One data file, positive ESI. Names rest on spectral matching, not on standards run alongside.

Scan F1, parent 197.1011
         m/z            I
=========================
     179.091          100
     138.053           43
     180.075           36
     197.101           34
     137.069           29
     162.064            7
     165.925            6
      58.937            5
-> Level 2: Arginine | C6H14N4O2 | [M+Na]+ | C(N)(CCCNC(=N)N)C(=O)O. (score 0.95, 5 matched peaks). It comes off at 70 s.
Peak assignments: m/z 197.101 C6H14N4NaO2+ (precursor) | m/z 180.075 C6H11N3NaO2+ (NH3 lost) | m/z 179.091 C6H12N4NaO+ (H2O lost) | m/z 138.053 C5H9NNaO2+ (CH5N3 lost) | m/z 137.069 C5H10N2NaO+ (CH4N2O lost)

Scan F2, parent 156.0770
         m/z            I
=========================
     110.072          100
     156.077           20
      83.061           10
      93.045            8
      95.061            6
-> Neutral formula C6H9N3O2 ([M+H]+); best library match histidine, SMILES NC(Cc1cnc[nH]1)C(=O)O. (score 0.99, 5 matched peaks). It comes off at 70 s.
Peak assignments: m/z 156.077 C6H10N3O2+ (precursor) | m/z 110.072 C5H8N3+ histidine immonium | m/z 95.061 C5H7N2+ (CH3NO2 lost) | m/z 93.045 C5H5N2+ (CH5NO2 lost) | m/z 83.061 C4H7N2+ (C2H3NO2 lost)

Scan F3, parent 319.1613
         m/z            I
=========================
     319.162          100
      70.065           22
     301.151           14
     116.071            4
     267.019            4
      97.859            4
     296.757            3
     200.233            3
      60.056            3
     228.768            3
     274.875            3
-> Composition C12H23N4O6+; not identified further. Confidence 0.98. It comes off at 72 s.
Chance of each structure for C12H22N4O6 [M+H]+: Imidazolone A, NC(CCCN=C1NC(=O)C(CC(O)C(O)CO)N1)C(=O)O (22%) | other (78%)
Peak assignments: m/z 319.162 C12H23N4O6+ (precursor) | m/z 301.151 C12H21N4O5+ (H2O lost) | m/z 116.071 C5H10NO2+ | m/z 70.065 C4H8N+

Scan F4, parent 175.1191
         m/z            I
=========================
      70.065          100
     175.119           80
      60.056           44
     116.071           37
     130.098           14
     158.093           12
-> [M+H]+, C6H14N4O2, N=C(N)NCCCC(N)C(=O)O, Arginine [level 2]. It comes off at 77 s.
Peak assignments: m/z 175.119 C6H15N4O2+ (precursor) | m/z 158.093 C6H12N3O2+ (NH3 lost) | m/z 130.098 C5H12N3O+ (CH3NO lost) | m/z 116.071 C5H10NO2+ (CH5N3 lost) | m/z 70.065 C4H8N+ (C2H7N3O2 lost)

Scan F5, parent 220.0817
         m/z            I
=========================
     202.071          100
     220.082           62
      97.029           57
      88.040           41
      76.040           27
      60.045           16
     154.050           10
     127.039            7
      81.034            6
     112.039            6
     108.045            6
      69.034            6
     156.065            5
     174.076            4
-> Composition C8H14NO6+; not identified further. Confidence 1.00. It comes off at 78 s.
Peak assignments: m/z 220.082 C8H14NO6+ (precursor) | m/z 202.071 C8H12NO5+ (H2O lost) | m/z 174.076 C7H12NO4+ (CH2O2 lost) | m/z 156.065 C7H10NO3+ (CH2O2 + H2O lost) | m/z 154.050 C7H8NO3+ (CH6O3 lost) | m/z 127.039 C6H7O3+ (C2H7NO3 lost) | m/z 112.039 C5H6NO2+ (C3H8O4 lost) | m/z 108.045 C6H6NO+ (C2H8O5 lost) | m/z 97.029 C5H5O2+ (C3H9NO4 lost) | m/z 88.040 C3H6NO2+ (C5H8O4 lost) | m/z 81.034 C5H5O+ (C3H9NO5 lost) | m/z 76.040 C2H6NO2+ (C6H8O4 lost) | m/z 69.034 C4H5O+ (C4H9NO5 lost) | m/z 60.045 C2H6NO+ (C6H8O5 lost)

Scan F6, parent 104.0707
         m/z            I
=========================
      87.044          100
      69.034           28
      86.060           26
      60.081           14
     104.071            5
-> [M+H]+ of gamma-Aminobutyric acid (C4H9NO2); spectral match. NCCCC(=O)O Alternative with the same formula: 3-aminoisobutanoic acid (CC(CN)C(=O)O). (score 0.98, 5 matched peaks). It comes off at 78 s.
Peak assignments: m/z 104.071 C4H10NO2+ (precursor) | m/z 87.044 C4H7O2+ (NH3 lost) | m/z 86.060 C4H8NO+ (H2O lost) | m/z 69.034 C4H5O+ (H2O + NH3 lost) | m/z 60.081 C3H10N+ (CO2 lost)

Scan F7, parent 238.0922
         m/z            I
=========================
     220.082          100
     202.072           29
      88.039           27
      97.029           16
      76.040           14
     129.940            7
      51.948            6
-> C8H16NO7+; most likely C8H15NO7 as [M+H]+. No structure assigned. Confidence 0.99. It comes off at 79 s.
Chance of each structure for C8H15NO7 [M+H]+: N-(1-deoxy-fructopyranos-1-yl)glycine betaine, O=C(O)CNCC1(O)OCC(O)C(O)C1O (6%) | Fructosyl-glycine, O=C(O)CNCC(=O)C(O)C(O)C(O)CO (5%) | NCC(=O)OCC(O)C(O)C(O)C(O)C=O (4%) | other (85%)
Peak assignments: m/z 220.082 C8H14NO6+ (H2O lost) | m/z 202.072 C8H12NO5+ (2 H2O lost) | m/z 97.029 C5H5O2+ (C3H11NO5 lost) | m/z 88.039 C3H6NO2+ (C5H10O5 lost) | m/z 76.040 C2H6NO2+ (C6H10O5 lost)

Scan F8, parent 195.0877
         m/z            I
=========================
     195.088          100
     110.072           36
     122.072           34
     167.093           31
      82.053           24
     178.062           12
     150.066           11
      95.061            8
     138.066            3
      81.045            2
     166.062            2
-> Composition C8H11N4O2+; not identified further. Class: Carboxylic acids and derivatives. Confidence 1.00. It comes off at 79 s.
Peak assignments: m/z 195.088 C8H11N4O2+ (precursor) | m/z 178.062 C8H8N3O2+ (NH3 lost) | m/z 167.093 C7H11N4O+ (CO lost) | m/z 166.062 C7H8N3O2+ (CH3N lost) | m/z 150.066 C7H8N3O+ (CH3NO lost) | m/z 138.066 C6H8N3O+ (C2H3NO lost) | m/z 122.072 C6H8N3+ (C2H3NO2 lost) | m/z 110.072 C5H8N3+ (C3H3NO2 lost) | m/z 95.061 C5H7N2+ (C3H4N2O2 lost) | m/z 81.045 C4H5N2+ (C4H6N2O2 lost)

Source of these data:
Run details: run type: medium control
Project: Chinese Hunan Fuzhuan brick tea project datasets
